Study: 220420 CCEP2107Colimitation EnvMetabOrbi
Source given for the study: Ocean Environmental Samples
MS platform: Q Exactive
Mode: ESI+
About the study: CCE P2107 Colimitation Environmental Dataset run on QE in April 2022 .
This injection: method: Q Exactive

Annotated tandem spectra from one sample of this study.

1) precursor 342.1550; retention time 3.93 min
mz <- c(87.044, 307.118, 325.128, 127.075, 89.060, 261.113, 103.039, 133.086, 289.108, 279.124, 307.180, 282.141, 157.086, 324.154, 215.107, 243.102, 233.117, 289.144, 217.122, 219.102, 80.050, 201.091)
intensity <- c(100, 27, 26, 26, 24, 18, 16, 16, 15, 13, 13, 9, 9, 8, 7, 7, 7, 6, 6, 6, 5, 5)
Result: Likely formula C16H20O7 ([M+NH4]+, ion C16H24NO7+). Confidence 0.96.
Assigned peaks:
- 325.128: C16H21O7+ loss of NH3
- 307.118: C16H19O6+ loss of H2O + NH3
- 289.108: C16H17O5+ loss of 2 H2O + NH3
- 279.124: C15H19O5+ loss of CH5NO2
- 261.113: C15H17O4+ loss of CH7NO3
- 243.102: C15H15O3+ loss of CH9NO4
- 233.117: C14H17O3+
- 219.102: C13H15O3+
- 217.122: C14H17O2+
- 215.107: C14H15O2+
- 201.091: C13H13O2+
- 157.086: C8H13O3+
- 133.086: C6H13O3+
- 127.075: C7H11O2+
- 103.039: C4H7O3+
- 89.060: C4H9O2+
- 87.044: C4H7O2+

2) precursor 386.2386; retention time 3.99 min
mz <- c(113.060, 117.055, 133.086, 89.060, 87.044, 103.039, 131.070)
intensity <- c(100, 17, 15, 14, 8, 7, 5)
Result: Likely formula C16H32O9 ([M+NH4]+, ion C16H36NO9+). Confidence 0.95.
Assigned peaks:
- 133.086: C6H13O3+
- 131.070: C6H11O3+
- 117.055: C5H9O3+
- 113.060: C6H9O2+
- 103.039: C4H7O3+
- 89.060: C4H9O2+
- 87.044: C4H7O2+

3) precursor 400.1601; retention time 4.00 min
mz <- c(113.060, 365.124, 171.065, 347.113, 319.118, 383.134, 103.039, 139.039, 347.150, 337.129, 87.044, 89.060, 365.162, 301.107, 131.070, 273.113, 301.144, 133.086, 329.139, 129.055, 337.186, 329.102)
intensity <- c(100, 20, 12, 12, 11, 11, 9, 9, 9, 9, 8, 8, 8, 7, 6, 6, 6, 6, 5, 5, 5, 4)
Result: Likely formula C18H22O9 ([M+NH4]+, ion C18H26NO9+). Confidence 0.98.
Assigned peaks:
- 383.134: C18H23O9+ loss of NH3
- 365.124: C18H21O8+ loss of H2O + NH3
- 347.113: C18H19O7+ loss of 2 H2O + NH3
- 337.129: C17H21O7+ loss of CH5NO2
- 329.102: C18H17O6+ loss of H9NO3
- 319.118: C17H19O6+ loss of CH7NO3
- 301.107: C17H17O5+ loss of CH9NO4
- 273.113: C16H17O4+
- 171.065: C8H11O4+
- 139.039: C7H7O3+
- 133.086: C6H13O3+
- 131.070: C6H11O3+
- 129.055: C6H9O3+
- 113.060: C6H9O2+
- 103.039: C4H7O3+
- 89.060: C4H9O2+
- 87.044: C4H7O2+

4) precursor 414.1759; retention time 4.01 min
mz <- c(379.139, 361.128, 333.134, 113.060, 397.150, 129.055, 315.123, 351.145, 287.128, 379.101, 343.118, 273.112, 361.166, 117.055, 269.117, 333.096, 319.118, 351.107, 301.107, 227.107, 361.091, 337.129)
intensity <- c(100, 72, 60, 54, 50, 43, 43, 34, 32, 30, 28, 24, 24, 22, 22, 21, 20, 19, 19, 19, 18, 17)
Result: Likely formula C19H24O9 ([M+NH4]+, ion C19H28NO9+). Confidence 0.97.
Assigned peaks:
- 397.150: C19H25O9+ loss of NH3
- 379.139: C19H23O8+ loss of H2O + NH3
- 361.128: C19H21O7+ loss of 2 H2O + NH3
- 351.145: C18H23O7+ loss of CH5NO2
- 351.107: C17H19O8+ loss of C2H9NO
- 343.118: C19H19O6+ loss of H9NO3
- 337.129: C17H21O7+ loss of C2H7NO2
- 333.134: C18H21O6+ loss of CH7NO3
- 333.096: C17H17O7+ loss of C2H11NO2
- 319.118: C17H19O6+ loss of C2H9NO3
- 315.123: C18H19O5+ loss of CH9NO4
- 301.107: C17H17O5+
- 287.128: C17H19O4+
- 273.112: C16H17O4+
- 269.117: C17H17O3+
- 227.107: C15H15O2+
- 129.055: C6H9O3+
- 117.055: C5H9O3+
- 113.060: C6H9O2+

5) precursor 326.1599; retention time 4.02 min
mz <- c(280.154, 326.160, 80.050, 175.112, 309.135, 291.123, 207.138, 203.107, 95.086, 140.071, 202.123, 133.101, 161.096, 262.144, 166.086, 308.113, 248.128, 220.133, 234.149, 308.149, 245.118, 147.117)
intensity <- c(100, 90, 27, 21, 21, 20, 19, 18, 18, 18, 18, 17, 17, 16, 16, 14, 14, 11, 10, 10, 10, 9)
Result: Level 3: related to the [M+H]+ ion of 3-Pyrrolidineacetic acid, 2-carboxy-4-[(1Z,3E,5R)-5-carboxy-1-methyl-1,3-hexadien-1-yl]-, (2S,3S,4S)-, CC(=CC=CC(C)C(=O)O)C1CNC(C(=O)O)C1CC(=O)O, with +CH2 (+14.0157 Da). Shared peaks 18, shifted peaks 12. So [M+H]+ of C16H23NO6. Treat the relationship as a lead only.
Assigned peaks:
- 326.160: C16H24NO6+ precursor
- 308.149: C16H22NO5+ loss of H2O
- 280.154: C15H22NO4+ loss of CH2O2
- 262.144: C15H20NO3+ loss of CH2O2 + H2O
- 248.128: C14H18NO3+ loss of C2H6O3
- 245.118: C15H17O3+ loss of CH7NO3
- 234.149: C14H20NO2+ loss of C2H4O4
- 220.133: C13H18NO2+
- 207.138: C13H19O2+
- 203.107: C13H15O2+
- 202.123: C13H16NO+
- 175.112: C12H15O+
- 166.086: C9H12NO2+
- 161.096: C11H13O+
- 147.117: C11H15+
- 140.071: C7H10NO2+
- 133.101: C10H13+
- 95.086: C7H11+
- 80.050: C5H6N+

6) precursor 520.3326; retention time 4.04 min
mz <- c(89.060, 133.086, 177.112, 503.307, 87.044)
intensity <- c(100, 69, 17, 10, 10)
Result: Putatively undecaethylene glycol (C22H46O12, [M+NH4]+): OCCOCCOCCOCCOCCOCCOCCOCCOCCOCCOCCO.
Assigned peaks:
- 503.307: C22H47O12+ loss of NH3
- 177.112: C8H17O4+ (piece *CCOCCOCCOCCO)
- 133.086: C6H13O3+ (piece *CCOCCOCCO)
- 89.060: C4H9O2+ (piece *CCOCCO)
- 87.044: C4H7O2+

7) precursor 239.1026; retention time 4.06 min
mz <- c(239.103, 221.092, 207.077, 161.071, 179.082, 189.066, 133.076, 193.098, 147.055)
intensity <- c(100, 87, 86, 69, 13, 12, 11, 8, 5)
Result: Likely formula C11H14N2O4 ([M+H]+, ion C11H15N2O4+). Confidence 0.99.
Ranked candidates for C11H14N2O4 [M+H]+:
- 3-[5-(3-methoxy-3-oxopropyl)pyrazin-2-yl]propanoic acid, COC(=O)CCc1cnc(CCC(=O)O)cn1 (0.18)
- something else (0.82)
Assigned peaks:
- 239.103: C11H15N2O4+ precursor
- 221.092: C11H13N2O3+ loss of H2O
- 207.077: C10H11N2O3+ loss of CH4O
- 193.098: C10H13N2O2+ loss of CH2O2
- 189.066: C10H9N2O2+ loss of CH6O2
- 179.082: C9H11N2O2+ loss of C2H4O2
- 161.071: C9H9N2O+ loss of C2H6O3
- 147.055: C8H7N2O+ loss of C3H8O3
- 133.076: C8H9N2+

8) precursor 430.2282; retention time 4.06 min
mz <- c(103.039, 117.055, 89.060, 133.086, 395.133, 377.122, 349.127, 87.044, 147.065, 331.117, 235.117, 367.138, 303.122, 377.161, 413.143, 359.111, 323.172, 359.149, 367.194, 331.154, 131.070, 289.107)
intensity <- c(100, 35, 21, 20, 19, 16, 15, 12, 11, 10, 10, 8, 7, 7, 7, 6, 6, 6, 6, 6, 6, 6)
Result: Likely formula C17H32O11 ([M+NH4]+, ion C17H36NO11+). Likely class: Carboxylic acids and derivatives. Confidence 0.97.
Ranked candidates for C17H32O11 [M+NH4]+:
- COC(=O)COCCOCCOCCOCCOCCOCCOCC(=O)O (0.44)
- something else (0.56)
Assigned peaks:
- 235.117: C10H19O6+
- 147.065: C6H11O4+
- 133.086: C6H13O3+
- 131.070: C6H11O3+
- 117.055: C5H9O3+
- 103.039: C4H7O3+
- 89.060: C4H9O2+
- 87.044: C4H7O2+

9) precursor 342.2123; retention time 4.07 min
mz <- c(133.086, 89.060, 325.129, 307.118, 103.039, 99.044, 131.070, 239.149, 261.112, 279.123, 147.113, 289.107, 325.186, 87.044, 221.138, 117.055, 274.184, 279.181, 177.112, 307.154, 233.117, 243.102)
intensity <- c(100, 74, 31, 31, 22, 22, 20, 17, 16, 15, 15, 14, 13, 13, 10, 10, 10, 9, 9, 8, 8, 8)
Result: Likely formula C14H28O8 ([M+NH4]+, ion C14H32NO8+). Confidence 0.95.
Assigned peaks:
- 325.186: C14H29O8+ loss of NH3
- 239.149: C10H23O6+
- 221.138: C10H21O5+
- 177.112: C8H17O4+
- 133.086: C6H13O3+
- 131.070: C6H11O3+
- 117.055: C5H9O3+
- 103.039: C4H7O3+
- 99.044: C5H7O2+
- 89.060: C4H9O2+
- 87.044: C4H7O2+

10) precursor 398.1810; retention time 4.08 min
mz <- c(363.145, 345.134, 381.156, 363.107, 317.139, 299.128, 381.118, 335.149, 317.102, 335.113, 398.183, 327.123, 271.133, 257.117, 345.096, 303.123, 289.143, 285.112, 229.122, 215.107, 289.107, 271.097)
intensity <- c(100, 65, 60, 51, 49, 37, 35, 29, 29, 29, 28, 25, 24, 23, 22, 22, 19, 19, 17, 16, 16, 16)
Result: Likely formula C19H24O8 ([M+NH4]+, ion C19H28NO8+). Confidence 0.99.
Assigned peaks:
- 398.183: C19H28NO8+ precursor
- 381.156: C19H25O8+ loss of NH3
- 363.145: C19H23O7+ loss of H2O + NH3
- 345.134: C19H21O6+ loss of 2 H2O + NH3
- 335.149: C18H23O6+ loss of CH5NO2
- 335.113: C17H19O7+ loss of C2H9NO
- 327.123: C19H19O5+ loss of H9NO3
- 317.139: C18H21O5+ loss of CH7NO3
- 317.102: C17H17O6+ loss of C2H11NO2
- 303.123: C17H19O5+ loss of C2H9NO3
- 299.128: C18H19O4+ loss of CH9NO4
- 289.143: C17H21O4+
- 289.107: C16H17O5+
- 285.112: C17H17O4+
- 271.133: C17H19O3+
- 271.097: C16H15O4+
- 257.117: C16H17O3+
- 229.122: C15H17O2+
- 215.107: C14H15O2+

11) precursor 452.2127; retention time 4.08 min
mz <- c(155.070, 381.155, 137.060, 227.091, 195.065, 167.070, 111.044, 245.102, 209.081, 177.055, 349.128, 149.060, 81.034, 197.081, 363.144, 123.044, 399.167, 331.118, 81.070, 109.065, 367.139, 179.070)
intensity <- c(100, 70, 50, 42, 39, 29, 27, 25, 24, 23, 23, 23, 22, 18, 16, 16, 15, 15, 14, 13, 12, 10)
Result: Likely formula C19H30O11 ([M+NH4]+, ion C19H34NO11+). Confidence 1.00.
Assigned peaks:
- 381.155: C19H25O8+ loss of H9NO3
- 367.139: C18H23O8+ loss of CH11NO3
- 363.144: C19H23O7+ loss of H11NO4
- 349.128: C18H21O7+
- 245.102: C11H17O6+
- 227.091: C11H15O5+
- 209.081: C11H13O4+
- 197.081: C10H13O4+
- 195.065: C10H11O4+
- 179.070: C10H11O3+
- 177.055: C10H9O3+
- 167.070: C9H11O3+
- 155.070: C8H11O3+
- 149.060: C9H9O2+
- 137.060: C8H9O2+
- 123.044: C7H7O2+
- 111.044: C6H7O2+
- 109.065: C7H9O+
- 81.070: C6H9+
- 81.034: C5H5O+

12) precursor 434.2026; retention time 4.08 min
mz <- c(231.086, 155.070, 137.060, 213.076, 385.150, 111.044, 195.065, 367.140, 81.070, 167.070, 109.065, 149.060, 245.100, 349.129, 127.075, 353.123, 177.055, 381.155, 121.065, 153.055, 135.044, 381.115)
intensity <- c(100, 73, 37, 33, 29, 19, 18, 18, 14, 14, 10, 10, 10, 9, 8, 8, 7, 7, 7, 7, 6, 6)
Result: Likely formula C19H28O10 ([M+NH4]+, ion C19H32NO10+). Confidence 0.90.
Assigned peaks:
- 385.150: C18H25O9+ loss of CH7NO
- 381.155: C19H25O8+ loss of 2 H2O + NH3
- 367.140: C18H23O8+ loss of CH9NO2
- 353.123: C17H21O8+ loss of C2H11NO2
- 349.129: C18H21O7+ loss of CH11NO3
- 231.086: C10H15O6+
- 213.076: C10H13O5+
- 195.065: C10H11O4+
- 177.055: C10H9O3+
- 167.070: C9H11O3+
- 155.070: C8H11O3+
- 153.055: C8H9O3+
- 149.060: C9H9O2+
- 137.060: C8H9O2+
- 135.044: C8H7O2+
- 127.075: C7H11O2+
- 121.065: C8H9O+
- 111.044: C6H7O2+
- 109.065: C7H9O+
- 81.070: C6H9+
